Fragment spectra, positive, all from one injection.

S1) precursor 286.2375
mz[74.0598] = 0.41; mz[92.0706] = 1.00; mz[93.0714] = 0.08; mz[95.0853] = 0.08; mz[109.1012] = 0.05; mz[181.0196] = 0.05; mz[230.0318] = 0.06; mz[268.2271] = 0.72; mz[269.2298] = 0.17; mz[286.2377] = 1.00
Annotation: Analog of FA 13:1 amide of threonine; mass difference -27.9949, -CO. Likely C16H31NO3, observed as [M+H]+. The link is tentative. Retention 400 s.
Peak formulas, by exact mass: 74.0598 C3H8NO+; 92.0706 C3H10NO2+ loss of C13H22O; 95.0853 C7H11+ loss of C9H21NO3; 109.1012 C8H13+ loss of C8H19NO3; 268.2271 C16H30NO2+ loss of H2O; 286.2377 C16H32NO3+ precursor

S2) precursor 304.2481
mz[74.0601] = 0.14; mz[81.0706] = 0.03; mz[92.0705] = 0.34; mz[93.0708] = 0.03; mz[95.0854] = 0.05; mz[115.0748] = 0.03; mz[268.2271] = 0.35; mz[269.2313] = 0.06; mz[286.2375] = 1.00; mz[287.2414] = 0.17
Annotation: C16H34NO4+; most likely C16H33NO4 as [M+H]+. No structure assigned. Retention 399 s.
Peak formulas, by exact mass: 74.0601 C3H8NO+; 92.0705 C3H10NO2+; 95.0854 C7H11+; 268.2271 C16H30NO2+ loss of 2 H2O; 286.2375 C16H32NO3+ loss of H2O

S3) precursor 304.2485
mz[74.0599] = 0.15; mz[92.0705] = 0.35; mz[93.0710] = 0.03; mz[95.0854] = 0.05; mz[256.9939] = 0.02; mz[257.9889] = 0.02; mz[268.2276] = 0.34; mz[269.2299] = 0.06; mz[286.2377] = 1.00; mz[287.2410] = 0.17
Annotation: C16H34NO4+; most likely C16H33NO4 as [M+H]+. No structure assigned. Retention 401 s.
Peak formulas, by exact mass: 74.0599 C3H8NO+; 92.0705 C3H10NO2+; 95.0854 C7H11+; 268.2276 C16H30NO2+ loss of 2 H2O; 286.2377 C16H32NO3+ loss of H2O

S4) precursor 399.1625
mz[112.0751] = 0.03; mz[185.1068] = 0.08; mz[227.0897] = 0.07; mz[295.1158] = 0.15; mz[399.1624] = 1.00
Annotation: C17H28NaO9+; most likely C17H28O9 as [M+Na]+. No structure assigned. Retention 412 s.
Candidates for C17H28O9 [M+Na]+, with the chance of each: COC(=O)CC(C)OC(=O)CC(C)OC(=O)CC(C)OC(=O)CC(C)O (in silico), p=17%; not listed, p=83%
Peak formulas, by exact mass: 227.0897 C9H16NaO5+ loss of C8H12O4; 295.1158 C13H20NaO6+ loss of C4H8O3; 399.1624 C17H28NaO9+ precursor

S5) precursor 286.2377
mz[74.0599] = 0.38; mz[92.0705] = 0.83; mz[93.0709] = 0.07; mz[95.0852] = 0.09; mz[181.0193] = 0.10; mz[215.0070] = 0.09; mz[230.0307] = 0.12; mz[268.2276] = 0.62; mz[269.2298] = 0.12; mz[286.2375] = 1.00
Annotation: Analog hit: FA 13:1 amide of threonine | [M+H]+ | delta -27.9949 | -CO. That gives C16H31NO3 ([M+H]+). The scaffold is a hypothesis. May be an in-source fragment of S2. Retention 399 s.
Peak formulas, by exact mass: 74.0599 C3H8NO+; 92.0705 C3H10NO2+ loss of C13H22O; 95.0852 C7H11+ loss of C9H21NO3; 268.2276 C16H30NO2+ loss of H2O; 286.2375 C16H32NO3+ precursor

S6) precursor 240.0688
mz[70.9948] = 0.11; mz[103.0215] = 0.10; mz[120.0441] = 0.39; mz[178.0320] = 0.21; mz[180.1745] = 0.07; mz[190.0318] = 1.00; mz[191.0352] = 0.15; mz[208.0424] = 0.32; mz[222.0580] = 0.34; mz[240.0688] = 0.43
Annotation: C11H14NO3S+; most likely C11H13NO3S as [M+H]+. No structure assigned. Retention 405 s.
Candidates for C11H13NO3S [M+H]+, with the chance of each: COC(O)C1CSC(c2ccccc2O)=N1 (in silico), p=9%; COCC1(O)CSC(c2ccccc2O)=N1 (in silico), p=4%; COC1(CO)CSC(c2ccccc2O)=N1 (in silico), p=3%; COC1SC(c2ccccc2O)=NC1CO (in silico), p=3%; not listed, p=81%
Peak formulas, by exact mass: 70.9948 C3H3S+ loss of C8H11NO3; 103.0215 C4H7OS+ loss of C7H7NO2; 120.0441 C7H6NO+ loss of C4H8O2S; 178.0320 C9H8NOS+ loss of C2H6O2; 190.0318 C10H8NOS+ loss of CH6O2; 208.0424 C10H10NO2S+ loss of CH4O; 222.0580 C11H12NO2S+ loss of H2O; 240.0688 C11H14NO3S+ precursor

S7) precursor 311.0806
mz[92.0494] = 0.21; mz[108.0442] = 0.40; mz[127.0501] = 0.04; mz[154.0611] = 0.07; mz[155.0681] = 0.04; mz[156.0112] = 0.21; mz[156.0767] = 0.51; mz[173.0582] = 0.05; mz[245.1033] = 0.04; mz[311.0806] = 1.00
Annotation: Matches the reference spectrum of Sulfadimethoxine. Formula C12H14N4O4S, ion [M+H]+, structure c1cc(S(=O)(=O)Nc2cc(OC)nc(OC)n2)ccc1N. Ambiguous: Sulfadoxine (COc1ncnc(NS(=O)(=O)c2ccc(N)cc2)c1OC) fits too. Compound class: Benzenoids > Benzene and substituted derivatives. Retention 362 s.
Peak formulas, by exact mass: 92.0494 C6H6N+; 108.0442 C6H6NO+; 127.0501 C5H7N2O2+ loss of C7H8N2O2S; 154.0611 C6H8N3O2+ loss of C6H7NO2S; 156.0112 C6H6NO2S+ loss of C6H9N3O2; 156.0767 C6H10N3O2+ loss of C6H5NO2S; 245.1033 C12H13N4O2+ loss of H2O2S; 311.0806 C12H15N4O4S+ precursor

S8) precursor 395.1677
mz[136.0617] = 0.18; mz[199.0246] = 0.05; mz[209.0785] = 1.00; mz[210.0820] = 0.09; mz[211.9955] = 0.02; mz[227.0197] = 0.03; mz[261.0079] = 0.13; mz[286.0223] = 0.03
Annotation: Ion formula C18H28NaO8+; adduct and structure open. Retention 363 s.
Peak formulas, by exact mass: 199.0246 C8H7O6+ loss of C10H21NaO2; 209.0785 C9H14NaO4+ loss of C9H14O4

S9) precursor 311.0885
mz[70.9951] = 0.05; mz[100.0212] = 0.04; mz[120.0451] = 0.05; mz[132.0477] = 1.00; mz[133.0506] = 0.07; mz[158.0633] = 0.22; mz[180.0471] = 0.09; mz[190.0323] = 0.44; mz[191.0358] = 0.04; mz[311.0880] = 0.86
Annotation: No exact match. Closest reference: Pyochelin Methyl Ester, COC(=O)C1CSC(C2CSC(c3ccccc3O)=N2)N1C ([M+H]+ 339.0832), shifted by -27.9949 (-CO). Ion C14H19N2O2S2+, neutral C14H18N2O2S2. The link is tentative. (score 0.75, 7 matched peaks). Retention 393 s.
Peak formulas, by exact mass: 70.9951 C3H3S+; 100.0212 C4H6NS+; 120.0451 C7H6NO+ loss of C7H13NOS2; 132.0477 C5H10NOS+ loss of C9H9NOS; 158.0633 C7H12NOS+ loss of C7H7NOS; 180.0471 C9H10NOS+ loss of C5H9NOS; 190.0323 C10H8NOS+ loss of C4H11NOS; 311.0880 C14H19N2O2S2+ precursor

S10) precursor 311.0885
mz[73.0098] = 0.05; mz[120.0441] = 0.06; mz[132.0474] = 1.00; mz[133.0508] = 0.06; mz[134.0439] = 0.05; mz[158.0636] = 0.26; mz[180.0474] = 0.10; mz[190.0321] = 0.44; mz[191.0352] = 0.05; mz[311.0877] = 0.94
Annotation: C14H19N2O2S2+; most likely C14H18N2O2S2 as [M+H]+. No structure assigned. Retention 394 s.
Candidates for C14H18N2O2S2 [M+H]+, with the chance of each: CN1C(CO)CSC1C1CSC(c2ccccc2O)=N1 (in silico), p=13%; CC(O)C1CSC(C2CSC(c3ccccc3O)=N2)N1 (in silico), p=5%; not listed, p=82%
Peak formulas, by exact mass: 73.0098 C3H5S+; 120.0441 C7H6NO+ loss of C7H13NOS2; 132.0474 C5H10NOS+ loss of C9H9NOS; 158.0636 C7H12NOS+ loss of C7H7NOS; 180.0474 C9H10NOS+ loss of C5H9NOS; 190.0321 C10H8NOS+ loss of C4H11NOS; 311.0877 C14H19N2O2S2+ precursor

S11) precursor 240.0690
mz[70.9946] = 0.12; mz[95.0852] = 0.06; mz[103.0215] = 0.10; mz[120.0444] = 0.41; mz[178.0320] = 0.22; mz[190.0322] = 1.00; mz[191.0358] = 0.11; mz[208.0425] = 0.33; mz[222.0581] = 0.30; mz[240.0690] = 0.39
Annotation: C11H14NO3S+; most likely C11H13NO3S as [M+H]+. No structure assigned. Retention 402 s.
Candidates for C11H13NO3S [M+H]+, with the chance of each: COC(O)C1CSC(c2ccccc2O)=N1 (in silico), p=9%; COCC1(O)CSC(c2ccccc2O)=N1 (in silico), p=4%; COC1(CO)CSC(c2ccccc2O)=N1 (in silico), p=3%; COC1SC(c2ccccc2O)=NC1CO (in silico), p=3%; not listed, p=81%
Peak formulas, by exact mass: 70.9946 C3H3S+ loss of C8H11NO3; 95.0852 C7H11+ loss of C4H3NO3S; 103.0215 C4H7OS+ loss of C7H7NO2; 120.0444 C7H6NO+ loss of C4H8O2S; 178.0320 C9H8NOS+ loss of C2H6O2; 190.0322 C10H8NOS+ loss of CH6O2; 208.0425 C10H10NO2S+ loss of CH4O; 222.0581 C11H12NO2S+ loss of H2O; 240.0690 C11H14NO3S+ precursor

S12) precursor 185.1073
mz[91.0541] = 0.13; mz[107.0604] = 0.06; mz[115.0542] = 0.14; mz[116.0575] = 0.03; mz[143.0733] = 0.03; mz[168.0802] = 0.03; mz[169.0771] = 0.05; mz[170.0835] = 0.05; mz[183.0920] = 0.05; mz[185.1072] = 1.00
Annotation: C12H13N2+; most likely C12H12N2 as [M+H]+. No structure assigned. Retention 409 s.
Candidates for C12H12N2 [M+H]+, with the chance of each: 2-benzyl-5-methylpyrazine, Cc1cnc(Cc2ccccc2)cn1, p=20%; 2-benzyl-3-methylpyrazine, Cc1nccnc1Cc1ccccc1, p=16%; 2-benzyl-6-methylpyrazine, Cc1cncc(Cc2ccccc2)n1, p=3%; not listed, p=61%
Peak formulas, by exact mass: 91.0541 C7H7+ loss of C5H6N2; 107.0604 C6H7N2+ loss of C6H6; 115.0542 C9H7+ loss of C3H6N2; 143.0733 C10H9N+•; 168.0802 C12H10N+ loss of NH3; 170.0835 C11H10N2+•; 185.1072 C12H13N2+ precursor

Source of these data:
Organism: Burkholderia cenocepacia
MS platform: impact II
Method: positive mode, impact II
Strain: K56-2
Medium: synthetic CF sputum medium (SCFM2)
Genotype: hmgA mutant (pyomelanin-producing)
Dataset: 04142022 B.cenocepacia pigment specific metabolism
